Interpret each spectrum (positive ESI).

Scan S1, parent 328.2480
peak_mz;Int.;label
79.055;17.81;C6H7+
81.070;11.23;C6H9+
83.086;17.46;C6H11+
93.070;10.16;C7H9+
95.086;8.70;C7H11+
97.102;67.87;C7H13+
105.070;12.65;C8H9+
107.086;90.04;C8H11+
119.086;8.84;C9H11+
125.096;83.45;C8H13O+
133.101;14.81;C10H13+
145.101;11.70;C11H13+
147.117;13.81;C11H15+
149.096;9.07;C10H13O+
171.102;36.43;C9H15O3+
189.112;90.87;C9H17O4+
257.190;13.76;C18H25O+ loss of H9NO3
275.200;100.00;C18H27O2+ loss of 2 H2O + NH3
ID: The ion is C18H34NO4+. Confidence 1.00. RT 524 s.

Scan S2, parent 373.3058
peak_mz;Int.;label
97.077;2.32;
109.101;4.00;C8H13+
115.087;100.00;C5H11N2O+
116.071;8.67;C5H10NO2+
133.097;2.13;
141.066;2.87;
157.097;2.09;
319.274;3.38;
337.285;10.02;C20H37N2O2+ loss of 2 H2O
355.154;2.30;
355.295;10.77;C20H39N2O3+ loss of H2O
356.279;2.06;
373.306;4.29;C20H41N2O4+ (precursor)
ID: Ion C20H41N2O4+, likely [M+H]+ of C20H40N2O4; structure open. Class: Carboxylic acids and derivatives. Confidence 1.00. RT 526 s.

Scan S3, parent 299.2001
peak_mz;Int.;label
79.055;12.37;C6H7+
81.070;15.31;C6H9+
95.086;37.87;C7H11+
107.086;16.52;C8H11+
117.070;16.76;C9H9+
119.086;13.24;C9H11+
129.070;28.74;C10H9+
131.086;12.63;C10H11+
137.060;100.00;C8H9O2+
143.086;18.55;C11H11+
157.101;16.46;C12H13+
169.101;13.28;C13H13+
171.117;16.58;C13H15+
185.133;20.02;C14H17+
203.143;12.19;C14H19O+ loss of C6H8O
249.148;43.99;
267.159;59.81;
299.200;56.30;C20H27O2+ (precursor)
ID: The ion is C20H27O2+. Confidence 1.00. RT 527 s.

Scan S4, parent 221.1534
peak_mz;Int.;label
79.055;5.93;C6H7+
81.070;17.87;C6H9+
90.977;4.97;
93.070;7.23;C7H9+
95.086;7.65;C7H11+
107.086;6.00;C8H11+
109.065;8.68;C7H9O+
109.101;6.23;C8H13+
111.044;14.05;C6H7O2+
119.086;7.95;C9H11+
133.101;7.69;C10H13+ loss of C4H8O2
137.060;100.00;C8H9O2+ loss of C6H12
147.117;7.21;C11H15+ loss of C3H6O2
161.096;14.86;C11H13O+ loss of C3H8O
175.148;18.85;C13H19+ loss of CH2O2
185.133;7.97;C14H17+ loss of 2 H2O
203.143;15.82;C14H19O+ loss of H2O
221.153;16.03;C14H21O2+ (precursor)
ID: The ion is C14H21O2+. Confidence 1.00. RT 527 s.

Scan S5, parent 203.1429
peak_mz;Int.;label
91.055;11.77;C7H7+
93.070;10.41;C7H9+
105.070;11.80;C8H9+ loss of C6H10O
117.070;7.62;C9H9+ loss of C5H10O
119.086;16.37;C9H11+ loss of C5H8O
129.070;8.61;C10H9+ loss of C4H10O
133.101;18.32;C10H13+ loss of C4H6O
143.086;23.11;C11H11+ loss of C3H8O
145.101;9.67;C11H13+ loss of C3H6O
147.081;9.47;C10H11O+ loss of C4H8
147.117;11.95;C11H15+ loss of C3H4O
157.101;16.71;C12H13+ loss of C2H6O
159.117;9.51;C12H15+ loss of C2H4O
161.096;42.77;C11H13O+ loss of C3H6
175.112;15.03;C12H15O+ loss of C2H4
175.148;16.75;C13H19+ loss of CO
185.132;22.71;C14H17+ loss of H2O
203.143;100.00;C14H19O+ (precursor)
ID: The ion is C14H19O+. Confidence 1.00. Possibly an in-source product of S4. RT 527 s.

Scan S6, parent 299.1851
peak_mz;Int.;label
79.055;11.81;C6H7+
81.070;15.12;C6H9+
93.070;11.67;C7H9+
95.086;28.10;C7H11+
107.086;18.73;C8H11+
111.044;10.96;C6H7O2+
117.070;14.28;C9H9+
119.086;12.65;C9H11+
129.070;21.11;C10H9+
137.060;100.00;C8H9O2+
143.086;16.86;C11H11+
157.101;12.70;C12H13+
171.117;15.36;C13H15+
185.133;19.27;C14H17+
203.143;13.06;C14H19O+ loss of C2H8O4
213.127;13.10;C15H17O+ loss of CH10O4
249.148;50.15;C15H21O3+ loss of CH6O2
267.159;70.36;C15H23O4+ loss of CH4O
ID: Ion C16H27O5+, likely [M+H]+ of C16H26O5; structure open. Confidence 0.93. RT 529 s.
Ranked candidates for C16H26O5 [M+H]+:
- 9-(2-methoxy-3,4-dimethyl-5-oxofuran-2-yl)nonanoic acid, COC1(CCCCCCCCC(=O)O)OC(=O)C(C)=C1C (in silico) 0.13
- not listed 0.87

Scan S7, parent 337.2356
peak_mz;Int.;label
81.070;8.06;C6H9+
93.070;6.09;C7H9+
95.086;5.45;C7H11+
97.102;10.67;C7H13+
107.086;9.18;C8H11+
109.065;9.40;C7H9O+
123.081;5.99;C8H11O+
125.096;11.76;C8H13O+
135.080;9.41;C9H11O+
141.127;6.13;C9H17O+
149.096;5.33;C10H13O+
151.112;23.11;C10H15O+
165.127;6.38;C11H17O+
177.127;6.75;C12H17O+
235.169;7.26;
296.069;5.35;
319.227;34.23;C20H31O3+ loss of H2O
337.235;100.00;C20H33O4+ (precursor)
ID: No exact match. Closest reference: FA 18:2;O3 ([M+H-2H2O]+ 293.2111), shifted by +44.0262 (+C2H4O). That gives C20H33O4+. The formula is firmer than the structure. RT 531 s.

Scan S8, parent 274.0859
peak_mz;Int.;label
95.049;0.82;
105.034;8.98;C7H5O+
144.044;2.55;C9H6NO+
168.044;3.87;C11H6NO+
191.085;0.51;
217.089;3.67;C16H11N+•
218.096;7.65;C16H12N+ loss of C2O2
228.081;2.97;C17H10N+ loss of CH2O2
245.083;0.77;
246.091;21.92;C17H12NO+ loss of CO
256.076;5.01;C18H10NO+ loss of H2O
274.086;100.00;C18H12NO2+ (precursor)
ID: Ion C18H12NO2+, likely [M+H]+ of C18H11NO2; structure open. Confidence 0.91. RT 531 s.
Ranked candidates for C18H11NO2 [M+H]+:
- 2-(1H-indol-3-yl)naphthalene-1,4-dione, O=C1C=C(c2c[nH]c3ccccc23)C(=O)c2ccccc21 0.12
- 1-phenyl-9H-carbazole-3,4-dione, O=C1C=C(c2ccccc2)c2[nH]c3ccccc3c2C1=O 0.06
- Quinoline Yellow SS, O=C1c2ccccc2C(=O)C1c1ccc2ccccc2n1 0.05
- O=C1C=C(c2ccccc2)C(=O)c2c1[nH]c1ccccc21 (in silico) 0.05
- not listed 0.72

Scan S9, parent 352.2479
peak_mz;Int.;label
81.070;6.48;C6H9+
85.065;10.60;C5H9O+
91.055;10.06;C7H7+
95.050;12.94;C6H7O+
109.065;32.98;C7H9O+
113.060;100.00;C6H9O2+
117.070;6.98;C9H9+
119.086;6.22;C9H11+
131.086;6.37;C10H11+
133.101;6.19;C10H13+
135.081;9.03;C9H11O+
159.080;12.07;C11H11O+
161.096;9.98;C11H13O+
199.113;6.45;
215.143;8.33;
233.153;6.38;C15H21O2+
271.169;16.89;C18H23O2+ loss of C2H11NO2
289.180;58.98;C18H25O3+ loss of C2H9NO
ID: The ion is C20H34NO4+. Confidence 1.00. RT 531 s.

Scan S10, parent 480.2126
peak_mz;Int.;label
92.071;3.88;
164.071;3.74;
229.133;4.58;C14H17N2O+
269.126;3.15;
271.144;9.81;C16H19N2O2+
273.123;12.67;C15H17N2O3+
287.140;3.26;
299.139;77.20;C17H19N2O3+
300.254;10.38;
301.156;3.42;
318.266;6.37;
319.168;4.74;
330.160;6.98;C21H20N3O+
389.175;11.15;C25H25O4+ loss of CH5N3O2
392.197;11.57;C23H26N3O3+ loss of C3H4O3
452.218;56.30;C25H30N3O5+ loss of CO
462.202;100.00;C26H28N3O5+ loss of H2O
480.213;69.82;C26H30N3O6+ (precursor)
ID: Ion C26H30N3O6+, likely [M+H]+ of C26H29N3O6; structure open. Class: Tetrapyrroles and derivatives. Confidence 0.94. RT 533 s.
Ranked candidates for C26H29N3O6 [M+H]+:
- C=CC1=C(C)C(=Cc2[nH]c(Cc3[nH]c(C=O)c(C)c3CCC(=O)O)c(CCC(=O)O)c2C)NC1=O 0.12
- C=CC1=C(C)C(=O)NC1=Cc1[nH]c(Cc2[nH]c(C=O)c(C)c2CCC(=O)O)c(CCC(=O)O)c1C 0.06
- not listed 0.82

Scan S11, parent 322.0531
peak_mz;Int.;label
217.089;2.36;C16H11N+•
219.138;1.71;
220.141;3.99;
233.083;4.74;C16H11NO+•
234.091;4.79;C16H12NO+ loss of C2O2S
245.083;2.11;C17H11NO+•
246.092;2.56;C17H12NO+ loss of CO2S
260.071;2.01;C17H10NO2+ loss of CH2OS
261.079;3.95;C17H11NO2+•
266.062;2.64;
273.078;20.45;C18H11NO2+•
274.086;5.95;C18H12NO2+ loss of OS
276.048;12.62;C17H10NOS+ loss of CH2O2
277.053;3.00;
278.062;5.96;
294.058;3.81;
304.042;7.89;C18H10NO2S+ loss of H2O
322.053;100.00;C18H12NO3S+ (precursor)
ID: Ion C18H12NO3S+, likely [M+H]+ of C18H11NO3S; structure open. Confidence 0.70. RT 537 s.

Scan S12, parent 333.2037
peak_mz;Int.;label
79.055;3.30;C6H7+
81.071;3.42;C6H9+
85.065;8.76;C5H9O+
91.055;5.87;C7H7+
93.070;3.59;C7H9+
95.050;14.15;C6H7O+
95.086;3.31;C7H11+
105.070;3.50;C8H9+
109.065;6.63;C7H9O+
113.060;42.43;C6H9O2+
117.070;3.42;C9H9+
131.086;3.96;C10H11+
135.081;2.79;C9H11O+
141.070;2.85;C11H9+
145.101;4.55;C11H13+
169.101;3.74;C13H13+
315.193;9.49;C18H28NaO3+ loss of H2O
333.203;100.00;C18H30NaO4+ (precursor)
ID: The ion is C18H30NaO4+. Another ion of the same compound would help confirm this. Confidence 0.91. RT 541 s.

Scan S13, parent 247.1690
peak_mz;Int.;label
81.070;15.66;C6H9+
91.055;26.61;C7H7+
93.070;23.17;C7H9+
95.086;32.54;C7H11+
105.070;29.88;C8H9+
117.070;20.80;C9H9+
119.086;36.28;C9H11+
131.085;36.57;C10H11+
133.101;30.35;C10H13+
145.101;40.11;C11H13+
159.117;17.25;C12H15+ loss of C4H8O2
169.101;38.26;C13H13+ loss of C3H10O2
185.132;18.98;C14H17+ loss of C2H6O2
187.112;24.79;C13H15O+ loss of C3H8O
187.148;75.24;C14H19+ loss of C2H4O2
211.148;38.33;C16H19+ loss of 2 H2O
229.158;44.80;C16H21O+ loss of H2O
247.169;100.00;C16H23O2+ (precursor)
ID: The ion is C16H23O2+. Confidence 1.00. RT 541 s.

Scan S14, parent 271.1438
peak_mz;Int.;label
96.081;3.65;C6H10N+
108.081;8.46;C7H10N+
197.083;11.52;C13H11NO+•
198.128;9.73;C14H16N+ loss of C2H3NO2
199.087;4.49;C12H11N2O+ loss of C4H8O
211.099;15.65;C14H13NO+•
213.102;6.35;C13H13N2O+ loss of C3H6O
214.109;7.57;C13H14N2O+•
215.155;6.46;C14H19N2+ loss of C2O2
226.123;68.36;C15H16NO+ loss of CH3NO
227.118;7.64;C14H15N2O+ loss of C2H4O
228.126;39.21;C14H16N2O+•
243.149;37.87;C15H19N2O+ loss of CO
253.134;9.53;C16H17N2O+ loss of H2O
254.117;3.97;C16H16NO2+ loss of NH3
255.112;7.10;C15H15N2O2+ loss of CH4
256.120;33.42;C15H16N2O2+•
271.144;100.00;C16H19N2O2+ (precursor)
ID: Ion C16H19N2O2+, likely [M+H]+ of C16H18N2O2; structure open. Confidence 0.91. RT 542 s.

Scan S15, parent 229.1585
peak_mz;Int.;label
129.070;2.80;C10H9+
131.086;5.85;C10H11+ loss of C6H10O
141.070;5.74;C11H9+ loss of C5H12O
143.085;3.41;C11H11+ loss of C5H10O
145.101;5.04;C11H13+ loss of C5H8O
155.085;3.86;C12H11+ loss of C4H10O
157.101;3.23;C12H13+ loss of C4H8O
159.080;12.28;C11H11O+ loss of C5H10
159.117;2.89;C12H15+ loss of C4H6O
169.101;17.32;C13H13+ loss of C3H8O
173.096;2.94;C12H13O+ loss of C4H8
173.132;3.84;C13H17+ loss of C3H4O
183.117;6.29;C14H15+ loss of C2H6O
185.132;8.68;C14H17+ loss of C2H4O
187.112;7.89;C13H15O+ loss of C3H6
187.148;4.06;C14H19+ loss of C2H2O
211.148;25.81;C16H19+ loss of H2O
229.159;100.00;C16H21O+ (precursor)
ID: The ion is C16H21O+. Confidence 1.00. Possibly an in-source product of S13. RT 543 s.

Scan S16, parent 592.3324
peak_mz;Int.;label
81.070;40.43;C6H9+
85.029;100.00;C4H5O2+
93.070;35.28;C7H9+
95.086;40.77;C7H11+
97.029;33.74;C5H5O2+
121.101;41.43;
127.039;79.25;C6H7O3+
131.086;34.13;C10H11+
133.101;43.80;C10H13+
135.117;29.76;C10H15+
145.102;31.88;C11H13+
147.117;29.57;C11H15+
159.117;30.08;C12H15+
184.073;27.61;C9H12O4+•
215.179;28.52;C16H23+
341.212;37.72;
359.221;61.91;
377.232;46.31;
ID: Ion C28H50NO12+, likely [M+NH4]+ of C28H46O12; structure open. Confidence 0.99. RT 544 s.

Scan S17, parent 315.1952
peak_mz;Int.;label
79.055;25.17;C6H7+
81.070;28.98;C6H9+
91.055;24.41;C7H7+
93.070;22.77;C7H9+
95.050;45.41;C6H7O+
97.065;41.33;C6H9O+
107.086;21.92;C8H11+
109.065;100.00;C7H9O+
113.060;22.58;C6H9O2+
117.070;30.69;C9H9+
119.086;20.01;C9H11+
129.070;21.64;C10H9+
131.086;28.54;C10H11+
135.081;25.83;C9H11O+
143.086;21.61;C11H11+
149.096;31.13;C10H13O+
297.184;34.89;C20H25O2+ loss of H2O
315.194;72.31;C20H27O3+ (precursor)
ID: The ion is C20H27O3+. Confidence 1.00. RT 545 s.

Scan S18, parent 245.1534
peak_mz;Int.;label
91.055;15.03;C7H7+
99.081;24.51;C6H11O+
105.070;13.53;C8H9+
109.065;15.37;C7H9O+
117.070;14.25;C9H9+
119.086;12.01;C9H11+
129.070;28.54;C10H9+
131.086;27.27;C10H11+
143.085;23.11;C11H11+
145.101;21.36;C11H13+
155.086;12.48;C12H11+ loss of C4H10O2
157.101;16.64;C12H13+ loss of C4H8O2
171.117;41.41;C13H15+ loss of C3H6O2
173.096;28.05;C12H13O+ loss of C4H8O
185.132;23.60;C14H17+ loss of C2H4O2
189.127;37.72;C13H17O+ loss of C3H4O
227.143;26.76;C16H19O+ loss of H2O
245.153;100.00;C16H21O2+ (precursor)
ID: The ion is C16H21O2+. Confidence 1.00. RT 547 s.

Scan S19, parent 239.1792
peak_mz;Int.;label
81.070;6.03;C6H9+
93.070;5.72;C7H9+
95.086;9.89;C7H11+
105.070;7.17;C8H9+
119.086;15.54;C9H11+
133.101;8.95;C10H13+
145.101;5.95;C11H13+ loss of C7H10
155.086;6.21;C12H11+ loss of C6H12
157.101;9.24;C12H13+ loss of C6H10
169.101;17.44;C13H13+ loss of C5H10
171.117;6.15;C13H15+ loss of C5H8
183.117;38.48;C14H15+ loss of C4H8
197.133;31.01;C15H17+ loss of C3H6
210.140;5.46;C16H18+•
211.148;8.09;C16H19+ loss of C2H4
221.154;5.09;
224.156;6.83;C17H20+•
239.179;100.00;C18H23+ (precursor)
ID: Tentative composition C18H23+. Confidence 0.77. RT 549 s.

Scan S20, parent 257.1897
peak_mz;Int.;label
95.086;11.02;C7H11+
119.086;14.10;C9H11+
121.101;36.47;
135.080;13.99;C9H11O+
143.085;11.14;C11H11+
145.101;15.71;C11H13+
157.101;23.01;C12H13+
159.117;20.34;C12H15+ loss of C6H10O
171.117;13.87;C13H15+ loss of C5H10O
173.132;35.84;C13H17+ loss of C5H8O
183.117;15.76;C14H15+ loss of C4H10O
197.132;12.67;C15H17+ loss of C3H8O
199.148;33.81;C15H19+ loss of C3H6O
201.127;11.88;C14H17O+ loss of C4H8
213.164;16.00;C16H21+ loss of C2H4O
215.179;11.25;C16H23+ loss of C2H2O
239.179;19.29;C18H23+ loss of H2O
257.190;100.00;C18H25O+ (precursor)
ID: The ion is C18H25O+. Class: Prenol lipids. Confidence 1.00. RT 550 s.

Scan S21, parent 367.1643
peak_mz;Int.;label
81.070;2.23;
173.118;2.14;
174.121;2.08;
219.099;19.70;C11H16NaO3+
233.115;4.12;C12H18NaO3+
249.110;2.12;
313.177;3.27;
331.188;100.00;C18H28NaO4+ loss of HCl
367.165;22.11;C18H29ClNaO4+ (precursor)
ID: Ion C18H29ClNaO4+, likely [M+Na]+ of C18H29ClO4; structure open. Confidence 0.93. RT 553 s.

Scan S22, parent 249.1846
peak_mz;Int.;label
79.055;64.70;C6H7+
81.070;33.11;C6H9+
91.055;35.13;C7H7+
93.070;100.00;C7H9+
95.086;32.98;C7H11+
105.070;35.78;C8H9+
107.086;63.54;C8H11+
117.070;18.40;C9H9+
119.086;38.59;C9H11+
121.101;58.33;
133.101;52.47;C10H13+
135.117;59.04;C10H15+
147.117;56.92;C11H15+
149.132;18.72;C11H17+
189.127;39.24;C13H17O+ loss of C3H8O
189.164;24.14;C14H21+ loss of C2H4O2
213.164;16.44;C16H21+ loss of 2 H2O
249.185;89.14;C16H25O2+ (precursor)
ID: The ion is C16H25O2+. Confidence 1.00. RT 554 s.

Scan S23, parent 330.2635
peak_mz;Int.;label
79.055;9.67;C6H7+
81.070;10.72;C6H9+
83.086;16.22;C6H11+
93.070;8.84;C7H9+
97.102;65.58;C7H13+
107.086;19.43;C8H11+
109.102;5.31;C8H13+
125.096;86.04;C8H13O+
135.080;9.83;C9H11O+
135.117;6.21;C10H15+
143.107;6.16;C8H15O2+
151.112;6.54;C10H15O+
153.091;8.13;C9H13O2+
171.102;40.06;C9H15O3+
189.112;100.00;C9H17O4+
259.206;7.41;C18H27O+ loss of H9NO3
277.216;69.82;C18H29O2+ loss of 2 H2O + NH3
295.227;11.00;C18H31O3+ loss of H2O + NH3
ID: The ion is C18H36NO4+. Class: Fatty Acyls. Confidence 1.00. RT 557 s.

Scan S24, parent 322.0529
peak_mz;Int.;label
200.016;1.42;C11H6NOS+
217.088;2.25;C16H11N+•
233.083;5.16;C16H11NO+•
234.091;4.44;C16H12NO+ loss of C2O2S
245.083;3.04;C17H11NO+•
246.091;2.63;C17H12NO+ loss of CO2S
260.071;1.68;C17H10NO2+ loss of CH2OS
261.078;3.91;C17H11NO2+•
266.064;2.40;C16H12NOS+ loss of C2O2
273.078;19.82;C18H11NO2+•
274.086;6.58;C18H12NO2+ loss of OS
276.047;13.90;C17H10NOS+ loss of CH2O2
277.053;3.23;
278.063;5.56;C17H12NOS+ loss of CO2
294.058;3.12;C17H12NO2S+ loss of CO
304.042;7.10;C18H10NO2S+ loss of H2O
304.234;2.34;
322.053;100.00;C18H12NO3S+ (precursor)
ID: Ion C18H12NO3S+, likely [M+H]+ of C18H11NO3S; structure open. Confidence 0.71. RT 559 s.

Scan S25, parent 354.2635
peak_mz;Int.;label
81.070;3.90;
85.065;7.62;C5H9O+
93.070;4.19;C7H9+
95.050;8.40;C6H7O+
105.070;3.80;
109.065;18.70;C7H9O+
113.060;65.62;C6H9O2+
117.070;4.14;C9H9+
119.086;3.65;
131.086;5.86;C10H11+
135.080;21.67;C9H11O+
145.101;5.50;C11H13+
157.101;3.85;
161.096;3.44;
217.159;11.64;
273.185;15.21;C18H25O2+ loss of C2H11NO2
291.195;100.00;C18H27O3+ loss of C2H9NO
309.206;7.31;C18H29O4+ loss of C2H7N
ID: The ion is C20H36NO4+. Confidence 0.99. RT 560 s.

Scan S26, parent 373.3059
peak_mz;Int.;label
81.070;2.02;
95.086;2.49;
98.061;13.33;C5H8NO+
101.071;100.00;C4H9N2O+
102.055;2.22;
119.081;3.11;
144.066;12.71;C6H10NO3+
292.263;3.45;
319.274;5.79;C20H35N2O+ loss of 3 H2O
337.285;10.03;C20H37N2O2+ loss of 2 H2O
338.269;29.44;C20H36NO3+ loss of H2O + NH3
355.295;10.00;C20H39N2O3+ loss of H2O
356.279;41.16;C20H38NO4+ loss of NH3
373.305;6.98;C20H41N2O4+ (precursor)
ID: Ion C20H41N2O4+, likely [M+H]+ of C20H40N2O4; structure open. Class: Carboxylic acids and derivatives. Confidence 1.00. RT 567 s.
Ranked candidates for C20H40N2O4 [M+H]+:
- CCCCCCCCCCCCCC(O)CC(=O)NC(CCN)C(=O)O (in silico) 0.21
- not listed 0.79

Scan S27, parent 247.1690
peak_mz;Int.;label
79.055;18.71;C6H7+
81.070;20.98;C6H9+
91.055;38.75;C7H7+
105.070;24.27;C8H9+
117.070;27.66;C9H9+
119.086;22.24;C9H11+
124.087;22.89;
131.086;30.37;C10H11+
133.101;25.83;C10H13+
135.080;27.78;C9H11O+
145.101;25.61;C11H13+
149.096;50.68;C10H13O+ loss of C6H10O
159.117;33.50;C12H15+ loss of C4H8O2
161.096;38.11;C11H13O+ loss of C5H10O
177.127;100.00;C12H17O+ loss of C4H6O
191.143;54.69;C13H19O+ loss of C3H4O
229.159;27.78;C16H21O+ loss of H2O
247.169;91.60;C16H23O2+ (precursor)
ID: The ion is C16H23O2+. Confidence 1.00. RT 568 s.

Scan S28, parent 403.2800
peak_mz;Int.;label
82.029;6.45;C4H4NO+
83.086;4.11;C6H11+
84.045;5.35;C4H6NO+
100.040;71.04;C4H6NO2+
109.102;4.17;C8H13+
127.050;9.81;C5H7N2O2+
128.034;28.05;C5H6NO3+
141.066;11.64;C6H9N2O2+
145.061;18.90;C5H9N2O3+
146.045;100.00;C5H8NO4+
163.071;23.28;C5H11N2O4+
169.061;5.51;C7H9N2O3+
170.045;4.16;C7H8NO4+
187.071;32.06;C7H11N2O4+
223.205;3.77;
367.259;4.86;C20H35N2O4+ loss of 2 H2O
368.243;7.11;C20H34NO5+ loss of H2O + NH3
385.270;13.27;C20H37N2O5+ loss of H2O
ID: Ion C20H39N2O6+, likely [M+H]+ of C20H38N2O6; structure open. Class: Carboxylic acids and derivatives. Confidence 0.98. RT 568 s.

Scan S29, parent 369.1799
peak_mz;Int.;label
81.072;2.37;
93.072;3.30;
95.088;2.25;
105.072;2.09;
107.088;2.59;
115.089;2.87;
119.088;2.12;
221.115;13.94;C11H18NaO3+
261.146;3.18;
301.216;3.90;
315.193;3.16;
333.203;100.00;C18H30NaO4+ loss of HCl
369.179;26.86;C18H31ClNaO4+ (precursor)
ID: Ion C18H31ClNaO4+, likely [M+Na]+ of C18H31ClO4; structure open. Confidence 0.93. RT 571 s.

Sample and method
Source given for the study: environmental samples
Acquired on: Q Exactive
Preparation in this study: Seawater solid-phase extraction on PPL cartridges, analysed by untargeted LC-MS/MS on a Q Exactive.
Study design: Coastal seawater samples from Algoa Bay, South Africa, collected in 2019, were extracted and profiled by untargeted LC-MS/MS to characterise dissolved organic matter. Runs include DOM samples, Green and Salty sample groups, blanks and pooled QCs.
Material: coastal sea water DOM
Extract: PPL solid-phase extraction
Title: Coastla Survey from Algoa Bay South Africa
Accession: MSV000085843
